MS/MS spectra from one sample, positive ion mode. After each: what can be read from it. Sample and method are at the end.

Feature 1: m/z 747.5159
mz:69.0698 | y:4 | assignment:C5H9+;
mz:83.0854 | y:14 | assignment:C6H11+;
mz:95.0854 | y:24 | assignment:C7H11+;
mz:97.1013 | y:15 | assignment:C7H13+;
mz:109.1015 | y:13 | assignment:C8H13+;
mz:111.1169 | y:8 | assignment:C8H15+;
mz:121.1015 | y:15 | assignment:C9H13+;
mz:135.1171 | y:14 | assignment:C10H15+;
mz:149.1330 | y:7 | assignment:C11H17+;
mz:195.0030 | y:4;
mz:237.2217 | y:9 | assignment:C16H29O+;
mz:311.2599 | y:10;
mz:339.2892 | y:7 | assignment:C21H39O3+;
mz:575.5043 | y:100 | assignment:C37H67O4+ (C3H9O6P lost)
Best ion formula, uncertain: C40H76O10P+. Retention 1145 s.

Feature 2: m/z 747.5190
mz:83.0853 | y:15 | assignment:C6H11+;
mz:95.0853 | y:22 | assignment:C7H11+;
mz:97.1012 | y:15 | assignment:C7H13+;
mz:109.1010 | y:13 | assignment:C8H13+;
mz:111.1170 | y:7 | assignment:C8H15+;
mz:121.1013 | y:12 | assignment:C9H13+;
mz:123.1168 | y:8 | assignment:C9H15+;
mz:135.1166 | y:13 | assignment:C10H15+;
mz:149.1331 | y:6 | assignment:C11H17+;
mz:237.2213 | y:8 | assignment:C16H29O+;
mz:265.2519 | y:8 | assignment:C18H33O+;
mz:311.2584 | y:10 | assignment:C19H35O3+;
mz:339.2892 | y:7 | assignment:C21H39O3+;
mz:575.5022 | y:100 | assignment:C37H67O4+ (C3H9O6P lost)
Best ion formula, uncertain: C40H76O10P+. Retention 1155 s.

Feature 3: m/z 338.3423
mz:69.0697 | y:8 | assignment:C5H9+;
mz:81.0699 | y:8 | assignment:C6H9+;
mz:83.0853 | y:17 | assignment:C6H11+;
mz:85.1010 | y:4 | assignment:C6H13+;
mz:95.0853 | y:10 | assignment:C7H11+;
mz:97.1013 | y:15 | assignment:C7H13+;
mz:100.0753 | y:8 | assignment:C5H10NO+;
mz:109.1011 | y:6 | assignment:C8H13+;
mz:114.0914 | y:7 | assignment:C6H12NO+;
mz:135.1167 | y:6 | assignment:C10H15+;
mz:149.1327 | y:4 | assignment:C11H17+ (C11H27NO lost);
mz:303.3041 | y:8 | assignment:C22H39+ (H2O + NH3 lost);
mz:321.3154 | y:18 | assignment:C22H41O+ (NH3 lost);
mz:338.3414 | y:100 | assignment:precursor
[M+H]+ of C22H43NO. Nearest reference: FA 22:1 amide; the fit is partial. Retention 1149 s.

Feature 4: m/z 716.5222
mz:81.0696 | y:16 | assignment:C6H9+;
mz:83.0853 | y:16 | assignment:C6H11+;
mz:95.0853 | y:25 | assignment:C7H11+;
mz:97.1010 | y:16 | assignment:C7H13+;
mz:109.1011 | y:14 | assignment:C8H13+;
mz:121.1008 | y:16 | assignment:C9H13+;
mz:123.1165 | y:8 | assignment:C9H15+;
mz:135.1166 | y:15 | assignment:C10H15+;
mz:149.1325 | y:8 | assignment:C11H17+;
mz:237.2211 | y:13 | assignment:C16H29O+;
mz:265.2528 | y:11 | assignment:C18H33O+;
mz:280.2632 | y:12 | assignment:C18H34NO+;
mz:575.5027 | y:100 | assignment:C37H67O4+ (C2H8NO4P lost);
mz:716.5214 | y:39 | assignment:precursor
Fragments are those of a phosphatidylethanolamine. Mass fits PE 34:2, C39H74NO8P, as [M+H]+. Retention 1100 s.

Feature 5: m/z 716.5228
mz:81.0696 | y:17 | assignment:C6H9+;
mz:83.0853 | y:16 | assignment:C6H11+;
mz:95.0853 | y:27 | assignment:C7H11+;
mz:97.1010 | y:17 | assignment:C7H13+;
mz:109.1010 | y:16 | assignment:C8H13+;
mz:121.1010 | y:16 | assignment:C9H13+;
mz:123.1167 | y:9 | assignment:C9H15+;
mz:135.1166 | y:16 | assignment:C10H15+;
mz:149.1324 | y:9 | assignment:C11H17+;
mz:237.2213 | y:14 | assignment:C16H29O+;
mz:265.2524 | y:13 | assignment:C18H33O+;
mz:280.2634 | y:13 | assignment:C18H34NO+;
mz:575.5032 | y:100 | assignment:C37H67O4+ (C2H8NO4P lost);
mz:716.5214 | y:39 | assignment:precursor
phosphatidylethanolamine; PE 34:2; C39H74NO8P; [M+H]+. Sum composition; the individual chains are not resolved. Retention 1128 s.

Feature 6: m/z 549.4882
mz:69.0697 | y:5 | assignment:C5H9+;
mz:81.0696 | y:12 | assignment:C6H9+;
mz:85.1008 | y:7 | assignment:C6H13+;
mz:95.0855 | y:19 | assignment:C7H11+;
mz:109.1013 | y:7 | assignment:C8H13+;
mz:121.1009 | y:8 | assignment:C9H13+;
mz:549.4869 | y:100 | assignment:precursor
The ion is best explained as C35H65O4+. Retention 1156 s.

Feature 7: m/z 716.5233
mz:81.0696 | y:15 | assignment:C6H9+;
mz:83.0853 | y:13 | assignment:C6H11+;
mz:95.0854 | y:22 | assignment:C7H11+;
mz:97.1010 | y:15 | assignment:C7H13+;
mz:109.1011 | y:14 | assignment:C8H13+;
mz:111.1168 | y:8 | assignment:C8H15+;
mz:121.1012 | y:14 | assignment:C9H13+;
mz:123.1169 | y:8 | assignment:C9H15+;
mz:135.1168 | y:14 | assignment:C10H15+;
mz:237.2212 | y:11 | assignment:C16H29O+;
mz:265.2528 | y:11 | assignment:C18H33O+;
mz:280.2637 | y:11 | assignment:C18H34NO+;
mz:575.5032 | y:100 | assignment:C37H67O4+ (C2H8NO4P lost);
mz:716.5224 | y:38 | assignment:precursor
Level 3: PE 34:2 | C39H74NO8P | [M+H]+. Retention 1160 s.

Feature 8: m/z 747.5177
mz:81.0695 | y:16 | assignment:C6H9+;
mz:95.0855 | y:23 | assignment:C7H11+;
mz:109.1012 | y:16 | assignment:C8H13+;
mz:121.1005 | y:13 | assignment:C9H13+;
mz:135.1169 | y:11 | assignment:C10H15+;
mz:149.1319 | y:8 | assignment:C11H17+;
mz:163.1479 | y:4;
mz:195.0038 | y:7;
mz:237.2201 | y:9 | assignment:C16H29O+;
mz:311.2585 | y:10 | assignment:C19H35O3+;
mz:575.5022 | y:100 | assignment:C37H67O4+ (C3H9O6P lost);
mz:728.5199 | y:4
Best ion formula, uncertain: C40H76O10P+. Retention 1143 s.

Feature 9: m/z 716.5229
mz:81.0695 | y:15 | assignment:C6H9+;
mz:83.0853 | y:15 | assignment:C6H11+;
mz:95.0853 | y:23 | assignment:C7H11+;
mz:97.1012 | y:16 | assignment:C7H13+;
mz:109.1010 | y:14 | assignment:C8H13+;
mz:111.1167 | y:8 | assignment:C8H15+;
mz:121.1011 | y:16 | assignment:C9H13+;
mz:123.1167 | y:8 | assignment:C9H15+;
mz:135.1165 | y:14 | assignment:C10H15+;
mz:237.2210 | y:13 | assignment:C16H29O+;
mz:265.2527 | y:12 | assignment:C18H33O+;
mz:280.2635 | y:12 | assignment:C18H34NO+;
mz:575.5030 | y:100 | assignment:C37H67O4+ (C2H8NO4P lost);
mz:716.5215 | y:39 | assignment:precursor
phosphatidylethanolamine; PE 34:2; C39H74NO8P; [M+H]+. Only the total of carbons and double bonds is known. Retention 1115 s.

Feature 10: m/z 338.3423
mz:69.0695 | y:9 | assignment:C5H9+;
mz:81.0698 | y:9 | assignment:C6H9+;
mz:83.0852 | y:19 | assignment:C6H11+;
mz:85.1007 | y:4;
mz:95.0853 | y:11 | assignment:C7H11+;
mz:97.1011 | y:15 | assignment:C7H13+;
mz:100.0756 | y:8 | assignment:C5H10NO+;
mz:109.1011 | y:7 | assignment:C8H13+;
mz:121.1006 | y:7 | assignment:C9H13+;
mz:135.1166 | y:7 | assignment:C10H15+;
mz:149.1319 | y:4 | assignment:C11H17+ (C11H27NO lost);
mz:303.3048 | y:8 | assignment:C22H39+ (H2O + NH3 lost);
mz:321.3148 | y:19 | assignment:C22H41O+ (NH3 lost);
mz:338.3414 | y:100 | assignment:precursor
C22H43NO, [M+H]+: FA 22:1 amide or an isomer (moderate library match). Double-bond position and branching are not determined. Retention 1147 s.

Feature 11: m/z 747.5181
mz:81.0698 | y:13 | assignment:C6H9+;
mz:83.0854 | y:12 | assignment:C6H11+;
mz:95.0853 | y:21 | assignment:C7H11+;
mz:97.1010 | y:14 | assignment:C7H13+;
mz:109.1011 | y:13 | assignment:C8H13+;
mz:111.1166 | y:7 | assignment:C8H15+;
mz:121.1013 | y:13 | assignment:C9H13+;
mz:123.1164 | y:8 | assignment:C9H15+;
mz:135.1167 | y:11 | assignment:C10H15+;
mz:149.1320 | y:7 | assignment:C11H17+;
mz:237.2216 | y:8 | assignment:C16H29O+;
mz:265.2530 | y:8 | assignment:C18H33O+;
mz:311.2576 | y:9 | assignment:C19H35O3+;
mz:575.5027 | y:100 | assignment:C37H67O4+ (C3H9O6P lost)
Best ion formula, uncertain: C40H76O10P+. Retention 1158 s.

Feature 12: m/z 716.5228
mz:81.0698 | y:16 | assignment:C6H9+;
mz:83.0854 | y:15 | assignment:C6H11+;
mz:95.0855 | y:23 | assignment:C7H11+;
mz:97.1011 | y:16 | assignment:C7H13+;
mz:109.1011 | y:13 | assignment:C8H13+;
mz:111.1169 | y:8 | assignment:C8H15+;
mz:121.1012 | y:15 | assignment:C9H13+;
mz:135.1168 | y:14 | assignment:C10H15+;
mz:237.2215 | y:13 | assignment:C16H29O+;
mz:265.2529 | y:12 | assignment:C18H33O+;
mz:280.2639 | y:12 | assignment:C18H34NO+;
mz:575.5032 | y:100 | assignment:C37H67O4+ (C2H8NO4P lost);
mz:576.5063 | y:36;
mz:716.5218 | y:36 | assignment:precursor
PE 34:2, C39H74NO8P, [M+H]+; phosphatidylethanolamine by its class-specific fragments. Retention 1172 s.

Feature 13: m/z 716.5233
mz:81.0697 | y:15 | assignment:C6H9+;
mz:83.0854 | y:14 | assignment:C6H11+;
mz:95.0854 | y:23 | assignment:C7H11+;
mz:97.1010 | y:16 | assignment:C7H13+;
mz:109.1011 | y:13 | assignment:C8H13+;
mz:121.1009 | y:15 | assignment:C9H13+;
mz:123.1168 | y:9 | assignment:C9H15+;
mz:135.1167 | y:14 | assignment:C10H15+;
mz:149.1322 | y:8 | assignment:C11H17+;
mz:237.2214 | y:13 | assignment:C16H29O+;
mz:265.2528 | y:10 | assignment:C18H33O+;
mz:280.2636 | y:11 | assignment:C18H34NO+;
mz:575.5028 | y:100 | assignment:C37H67O4+ (C2H8NO4P lost);
mz:716.5213 | y:40 | assignment:precursor
Lipid: PE 34:2 (C39H74NO8P, [M+H]+). Only the total of carbons and double bonds is known. Retention 1102 s.

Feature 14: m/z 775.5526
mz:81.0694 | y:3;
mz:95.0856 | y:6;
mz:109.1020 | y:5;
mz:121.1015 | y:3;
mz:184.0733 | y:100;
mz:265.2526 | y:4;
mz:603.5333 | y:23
No annotation. Retention 1106 s.

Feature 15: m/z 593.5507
mz:83.0858 | y:9 | assignment:C6H11+;
mz:95.0853 | y:12 | assignment:C7H11+;
mz:97.1015 | y:9 | assignment:C7H13+;
mz:109.1013 | y:6 | assignment:C8H13+;
mz:121.1012 | y:9 | assignment:C9H13+;
mz:125.0957 | y:4 | assignment:C8H13O+;
mz:135.1173 | y:10 | assignment:C10H15+;
mz:149.1320 | y:8 | assignment:C11H17+;
mz:163.1484 | y:7 | assignment:C12H19+;
mz:247.2425 | y:33 | assignment:C18H31+;
mz:265.2531 | y:54 | assignment:C18H33O+;
mz:297.2794 | y:100 | assignment:C19H37O2+
Composition C38H73O4+; not identified further. Retention 1157 s.

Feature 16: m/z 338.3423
mz:69.0695 | y:5 | assignment:C5H9+;
mz:81.0696 | y:5 | assignment:C6H9+;
mz:83.0854 | y:12 | assignment:C6H11+;
mz:95.0850 | y:7 | assignment:C7H11+;
mz:97.1010 | y:11 | assignment:C7H13+;
mz:109.1013 | y:5 | assignment:C8H13+;
mz:111.1169 | y:5 | assignment:C8H15+;
mz:135.1165 | y:5 | assignment:C10H15+;
mz:149.1320 | y:3 | assignment:C11H17+ (C11H27NO lost);
mz:170.1539 | y:2 | assignment:C10H20NO+ (C12H24 lost);
mz:240.2326 | y:2 | assignment:C15H30NO+ (C7H14 lost);
mz:303.3040 | y:7 | assignment:C22H39+ (H2O + NH3 lost);
mz:321.3147 | y:20 | assignment:C22H41O+ (NH3 lost);
mz:338.3414 | y:100 | assignment:precursor
C22H44NO+; most likely C22H43NO as [M+H]+. No structure assigned. Retention 1146 s.

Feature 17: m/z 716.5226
mz:81.0697 | y:12 | assignment:C6H9+;
mz:83.0853 | y:12 | assignment:C6H11+;
mz:95.0855 | y:19 | assignment:C7H11+;
mz:97.1012 | y:13 | assignment:C7H13+;
mz:109.1010 | y:11 | assignment:C8H13+;
mz:121.1010 | y:13 | assignment:C9H13+;
mz:123.1167 | y:6 | assignment:C9H15+;
mz:135.1168 | y:13 | assignment:C10H15+;
mz:149.1321 | y:7 | assignment:C11H17+;
mz:237.2214 | y:11 | assignment:C16H29O+;
mz:265.2527 | y:9 | assignment:C18H33O+;
mz:280.2635 | y:9 | assignment:C18H34NO+;
mz:575.5032 | y:100 | assignment:C37H67O4+ (C2H8NO4P lost);
mz:716.5217 | y:41 | assignment:precursor
PE 34:2, C39H74NO8P, [M+H]+; phosphatidylethanolamine by its class-specific fragments. Only the total of carbons and double bonds is known. Retention 1146 s.

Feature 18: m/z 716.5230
mz:81.0698 | y:13 | assignment:C6H9+;
mz:83.0855 | y:14 | assignment:C6H11+;
mz:95.0854 | y:22 | assignment:C7H11+;
mz:97.1012 | y:14 | assignment:C7H13+;
mz:109.1012 | y:13 | assignment:C8H13+;
mz:121.1011 | y:15 | assignment:C9H13+;
mz:123.1168 | y:7 | assignment:C9H15+;
mz:135.1171 | y:15 | assignment:C10H15+;
mz:149.1329 | y:8 | assignment:C11H17+;
mz:237.2216 | y:12 | assignment:C16H29O+;
mz:265.2529 | y:10 | assignment:C18H33O+;
mz:280.2638 | y:10 | assignment:C18H34NO+;
mz:575.5040 | y:100 | assignment:C37H67O4+ (C2H8NO4P lost);
mz:716.5233 | y:44 | assignment:precursor
Lipid: PE 34:2 (C39H74NO8P, [M+H]+). Only the total of carbons and double bonds is known. Retention 1131 s.

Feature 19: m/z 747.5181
mz:69.0696 | y:9 | assignment:C5H9+;
mz:83.0854 | y:20 | assignment:C6H11+;
mz:95.0852 | y:31 | assignment:C7H11+;
mz:109.1008 | y:16 | assignment:C8H13+;
mz:111.1166 | y:8 | assignment:C8H15+;
mz:121.1009 | y:19 | assignment:C9H13+;
mz:135.1167 | y:17 | assignment:C10H15+;
mz:149.1321 | y:8 | assignment:C11H17+;
mz:163.1476 | y:4 | assignment:C12H19+;
mz:237.2210 | y:12 | assignment:C16H29O+;
mz:311.2597 | y:10;
mz:575.5020 | y:100 | assignment:C37H67O4+ (C3H9O6P lost)
Best ion formula, uncertain: C40H76O10P+. Retention 1170 s.

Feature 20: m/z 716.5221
mz:81.0697 | y:16 | assignment:C6H9+;
mz:83.0854 | y:14 | assignment:C6H11+;
mz:95.0854 | y:23 | assignment:C7H11+;
mz:97.1010 | y:15 | assignment:C7H13+;
mz:109.1010 | y:13 | assignment:C8H13+;
mz:111.1167 | y:8 | assignment:C8H15+;
mz:121.1010 | y:15 | assignment:C9H13+;
mz:135.1168 | y:15 | assignment:C10H15+;
mz:149.1323 | y:8 | assignment:C11H17+;
mz:237.2214 | y:12 | assignment:C16H29O+;
mz:265.2525 | y:11 | assignment:C18H33O+;
mz:280.2637 | y:11 | assignment:C18H34NO+;
mz:575.5032 | y:100 | assignment:C37H67O4+ (C2H8NO4P lost);
mz:716.5216 | y:39 | assignment:precursor
Lipid: PE 34:2 (C39H74NO8P, [M+H]+). Retention 1159 s.

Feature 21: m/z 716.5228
mz:81.0697 | y:14 | assignment:C6H9+;
mz:83.0853 | y:13 | assignment:C6H11+;
mz:95.0854 | y:21 | assignment:C7H11+;
mz:97.1012 | y:14 | assignment:C7H13+;
mz:109.1010 | y:12 | assignment:C8H13+;
mz:121.1012 | y:13 | assignment:C9H13+;
mz:123.1167 | y:7 | assignment:C9H15+;
mz:135.1167 | y:13 | assignment:C10H15+;
mz:149.1323 | y:7 | assignment:C11H17+;
mz:237.2213 | y:10 | assignment:C16H29O+;
mz:265.2524 | y:10 | assignment:C18H33O+;
mz:280.2634 | y:11 | assignment:C18H34NO+;
mz:575.5031 | y:100 | assignment:C37H67O4+ (C2H8NO4P lost);
mz:716.5222 | y:38 | assignment:precursor
Level 3: PE 34:2 | C39H74NO8P | [M+H]+. Retention 1173 s.

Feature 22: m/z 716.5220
mz:81.0696 | y:17 | assignment:C6H9+;
mz:83.0852 | y:19 | assignment:C6H11+;
mz:95.0853 | y:27 | assignment:C7H11+;
mz:97.1010 | y:17 | assignment:C7H13+;
mz:109.1009 | y:16 | assignment:C8H13+;
mz:111.1165 | y:8 | assignment:C8H15+;
mz:121.1010 | y:17 | assignment:C9H13+;
mz:123.1166 | y:10 | assignment:C9H15+;
mz:135.1165 | y:17 | assignment:C10H15+;
mz:237.2211 | y:14 | assignment:C16H29O+;
mz:265.2527 | y:12 | assignment:C18H33O+;
mz:280.2632 | y:13 | assignment:C18H34NO+;
mz:575.5024 | y:100 | assignment:C37H67O4+ (C2H8NO4P lost);
mz:716.5208 | y:42 | assignment:precursor
phosphatidylethanolamine; PE 34:2; C39H74NO8P; [M+H]+. Retention 1143 s.

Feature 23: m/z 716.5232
mz:81.0697 | y:17 | assignment:C6H9+;
mz:83.0854 | y:16 | assignment:C6H11+;
mz:95.0854 | y:25 | assignment:C7H11+;
mz:97.1010 | y:17 | assignment:C7H13+;
mz:109.1011 | y:15 | assignment:C8H13+;
mz:111.1167 | y:9 | assignment:C8H15+;
mz:121.1011 | y:17 | assignment:C9H13+;
mz:123.1169 | y:8 | assignment:C9H15+;
mz:135.1167 | y:15 | assignment:C10H15+;
mz:237.2209 | y:13 | assignment:C16H29O+;
mz:265.2525 | y:11 | assignment:C18H33O+;
mz:280.2635 | y:12 | assignment:C18H34NO+;
mz:575.5029 | y:100 | assignment:C37H67O4+ (C2H8NO4P lost);
mz:716.5213 | y:38 | assignment:precursor
[M+H]+ of PE 34:2, C39H74NO8P (rule-based lipid annotation). Retention 1114 s.

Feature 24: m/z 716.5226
mz:81.0697 | y:17 | assignment:C6H9+;
mz:83.0854 | y:16 | assignment:C6H11+;
mz:95.0853 | y:26 | assignment:C7H11+;
mz:97.1010 | y:17 | assignment:C7H13+;
mz:109.1011 | y:15 | assignment:C8H13+;
mz:121.1010 | y:16 | assignment:C9H13+;
mz:123.1167 | y:10 | assignment:C9H15+;
mz:135.1167 | y:16 | assignment:C10H15+;
mz:149.1325 | y:9 | assignment:C11H17+;
mz:237.2213 | y:13 | assignment:C16H29O+;
mz:265.2526 | y:13 | assignment:C18H33O+;
mz:280.2636 | y:12 | assignment:C18H34NO+;
mz:575.5033 | y:100 | assignment:C37H67O4+ (C2H8NO4P lost);
mz:716.5219 | y:41 | assignment:precursor
[M+H]+ of PE 34:2, C39H74NO8P (rule-based lipid annotation). Only the total of carbons and double bonds is known. Retention 1129 s.

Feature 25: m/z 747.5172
mz:69.0695 | y:7 | assignment:C5H9+;
mz:83.0852 | y:22 | assignment:C6H11+;
mz:95.0854 | y:32 | assignment:C7H11+;
mz:97.1013 | y:23 | assignment:C7H13+;
mz:109.1009 | y:19 | assignment:C8H13+;
mz:111.1162 | y:11 | assignment:C8H15+;
mz:121.1008 | y:21 | assignment:C9H13+;
mz:135.1167 | y:17 | assignment:C10H15+;
mz:149.1325 | y:10 | assignment:C11H17+;
mz:163.1478 | y:5 | assignment:C12H19+;
mz:237.2212 | y:13 | assignment:C16H29O+;
mz:265.2524 | y:9 | assignment:C18H33O+;
mz:311.2574 | y:14 | assignment:C19H35O3+;
mz:575.5016 | y:100 | assignment:C37H67O4+ (C3H9O6P lost)
Best ion formula, uncertain: C40H76O10P+. Retention 1170 s.

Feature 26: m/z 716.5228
mz:81.0697 | y:16 | assignment:C6H9+;
mz:83.0854 | y:15 | assignment:C6H11+;
mz:95.0854 | y:25 | assignment:C7H11+;
mz:97.1010 | y:16 | assignment:C7H13+;
mz:109.1010 | y:15 | assignment:C8H13+;
mz:111.1170 | y:9 | assignment:C8H15+;
mz:121.1011 | y:16 | assignment:C9H13+;
mz:135.1167 | y:16 | assignment:C10H15+;
mz:149.1325 | y:8 | assignment:C11H17+;
mz:237.2216 | y:13 | assignment:C16H29O+;
mz:265.2526 | y:11 | assignment:C18H33O+;
mz:280.2640 | y:11 | assignment:C18H34NO+;
mz:575.5029 | y:100 | assignment:C37H67O4+ (C2H8NO4P lost);
mz:716.5211 | y:39 | assignment:precursor
[M+H]+ of PE 34:2, C39H74NO8P (rule-based lipid annotation). Only the total of carbons and double bonds is known. Retention 1101 s.

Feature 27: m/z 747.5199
mz:69.0696 | y:6 | assignment:C5H9+;
mz:81.0696 | y:16 | assignment:C6H9+;
mz:95.0853 | y:25 | assignment:C7H11+;
mz:97.1011 | y:12 | assignment:C7H13+;
mz:109.1008 | y:15 | assignment:C8H13+;
mz:121.1010 | y:16 | assignment:C9H13+;
mz:135.1166 | y:14 | assignment:C10H15+;
mz:149.1317 | y:8 | assignment:C11H17+;
mz:163.1484 | y:3;
mz:237.2211 | y:9 | assignment:C16H29O+;
mz:311.2580 | y:11 | assignment:C19H35O3+;
mz:575.5016 | y:100 | assignment:C37H67O4+ (C3H9O6P lost)
Best ion formula, uncertain: C40H76O10P+. Retention 1171 s.

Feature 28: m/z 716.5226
mz:81.0696 | y:15 | assignment:C6H9+;
mz:83.0854 | y:14 | assignment:C6H11+;
mz:95.0853 | y:23 | assignment:C7H11+;
mz:97.1010 | y:15 | assignment:C7H13+;
mz:109.1009 | y:13 | assignment:C8H13+;
mz:121.1011 | y:15 | assignment:C9H13+;
mz:123.1167 | y:8 | assignment:C9H15+;
mz:135.1167 | y:14 | assignment:C10H15+;
mz:149.1324 | y:8 | assignment:C11H17+;
mz:237.2212 | y:12 | assignment:C16H29O+;
mz:265.2528 | y:11 | assignment:C18H33O+;
mz:280.2637 | y:11 | assignment:C18H34NO+;
mz:575.5031 | y:100 | assignment:C37H67O4+ (C2H8NO4P lost);
mz:716.5222 | y:39 | assignment:precursor
PE 34:2, C39H74NO8P, [M+H]+; phosphatidylethanolamine by its class-specific fragments. Sum composition; the individual chains are not resolved. Retention 1158 s.

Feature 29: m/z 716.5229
mz:81.0696 | y:16 | assignment:C6H9+;
mz:83.0853 | y:15 | assignment:C6H11+;
mz:95.0854 | y:24 | assignment:C7H11+;
mz:97.1010 | y:16 | assignment:C7H13+;
mz:109.1010 | y:14 | assignment:C8H13+;
mz:121.1010 | y:15 | assignment:C9H13+;
mz:123.1166 | y:8 | assignment:C9H15+;
mz:135.1167 | y:16 | assignment:C10H15+;
mz:149.1324 | y:8 | assignment:C11H17+;
mz:237.2214 | y:13 | assignment:C16H29O+;
mz:265.2528 | y:11 | assignment:C18H33O+;
mz:280.2634 | y:12 | assignment:C18H34NO+;
mz:575.5029 | y:100 | assignment:C37H67O4+ (C2H8NO4P lost);
mz:716.5216 | y:40 | assignment:precursor
PE 34:2, C39H74NO8P, [M+H]+; phosphatidylethanolamine by its class-specific fragments. Sum composition; the individual chains are not resolved. Retention 1113 s.

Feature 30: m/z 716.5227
mz:81.0698 | y:16 | assignment:C6H9+;
mz:83.0855 | y:15 | assignment:C6H11+;
mz:95.0855 | y:25 | assignment:C7H11+;
mz:97.1013 | y:16 | assignment:C7H13+;
mz:109.1014 | y:14 | assignment:C8H13+;
mz:121.1012 | y:16 | assignment:C9H13+;
mz:123.1169 | y:8 | assignment:C9H15+;
mz:135.1169 | y:14 | assignment:C10H15+;
mz:149.1328 | y:8 | assignment:C11H17+;
mz:237.2220 | y:13;
mz:265.2533 | y:11;
mz:280.2640 | y:11 | assignment:C18H34NO+;
mz:575.5042 | y:100 | assignment:C37H67O4+ (C2H8NO4P lost);
mz:716.5229 | y:40 | assignment:precursor
[M+H]+ of PE 34:2, C39H74NO8P (rule-based lipid annotation). Only the total of carbons and double bonds is known. Retention 1144 s.

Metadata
Sample origin: Halomonas
Mass spectrometer: impact II
Medium: broth
Strain: McH1-25
Extract: Lyophilized
Study: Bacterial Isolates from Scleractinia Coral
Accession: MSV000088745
